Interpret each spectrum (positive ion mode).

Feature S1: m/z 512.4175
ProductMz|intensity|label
512.4189|1000|C26H58NO8+ (precursor)
327.2039|479|C14H31O8+
133.0863|88|C6H13O3+
495.3989|84|
177.1114|54|C8H17O4+
85.0290|54|C4H5O2+
495.3789|43|
89.0616|42|
283.1732|24|
453.4091|17|
453.3851|15|
144.0962|15|
Assignment: C26H58NO8+; most likely C26H54O8 as [M+NH4]+. No structure assigned. (p = 0.95). RT = 5.2 min.
Chance of each structure for C26H54O8 [M+NH4]+: Dodecylheptaglycol, CCCCCCCCCCCCOCCOCCOCCOCCOCCOCCOCCO (14%); CCCCCCCCCCC(C)OCCOCCOCCOCCOCCOCCOCCO (in silico) (7%); CCCCCCCC(CCCC)OCCOCCOCCOCCOCCOCCOCCO (6%); not listed (73%)

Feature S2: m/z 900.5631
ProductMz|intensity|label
623.5074|1000|
883.5392|261|C47H80O13P+ loss of NH3
599.5023|168|C39H67O4+
309.2729|64|
100.1107|61|
310.2828|43|
842.5910|36|
Assignment: phosphatidylinositol; PI 38:6; C47H79O13P; [M+NH4]+. RT = 5.1 min

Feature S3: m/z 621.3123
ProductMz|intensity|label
621.3105|1000|C33H51O7P2+ (precursor)
509.1859|390|C25H35O7P2+
565.2491|263|C29H43O7P2+ loss of C4H8
453.1232|121|C21H27O7P2+
335.1770|81|
279.1146|75|
223.0516|75|
271.2059|55|C19H27O+
433.1557|26|C19H31O7P2+
397.0599|25|C17H19O7P2+
215.1425|25|C15H19O+
Assignment: C33H51O7P2+; most likely C33H50O7P2 as [M+H]+. No structure assigned. (p = 0.94). RT = 4.6 min.
Chance of each structure for C33H50O7P2 [M+H]+: CC(C)(C)c1ccc(OP2OCC3(CO2)COP(=O)(Oc2ccc(C(C)(C)C)cc2C(C)(C)C)OC3)c(C(C)(C)C)c1 (30%); CC(C)(C)c1ccc(OP2(=O)OCC3(CO2)COP(=O)(c2ccc(C(C)(C)C)cc2C(C)(C)C)OC3)c(C(C)(C)C)c1 (in silico) (4%); not listed (66%)

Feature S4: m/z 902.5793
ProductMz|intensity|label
625.5203|1000|
885.5469|172|C47H82O13P+ loss of NH3
341.3067|47|C21H41O3+
Assignment: Lipid: PI 38:5 (C47H81O13P, [M+NH4]+). RT = 5.5 min

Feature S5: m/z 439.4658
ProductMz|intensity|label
88.1127|1000|C5H14N+
439.4659|813|C28H59N2O+ (precursor)
379.2902|235|
422.2579|138|
352.3660|100|
149.0217|87|
239.1571|83|
352.3448|50|
59.0627|48|
81.0701|44|C6H9+
240.1549|42|
214.9583|39|
199.1143|38|
422.2837|37|
422.3707|37|
379.3589|35|
Assignment: The ion is C28H59N2O+. (p = 0.93). RT = 5.1 min

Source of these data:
Source: Rattus norvegicus
Sample metadata: method: RP LC-QTOF; time: 126 week of age; treatment: untrained control; strain: low capacity runner (LCR); material: plasma; sex: Male
Project: Metabolomics Workbench ST000759 - GNPS - Age and exercise effect on metabolomics in rats
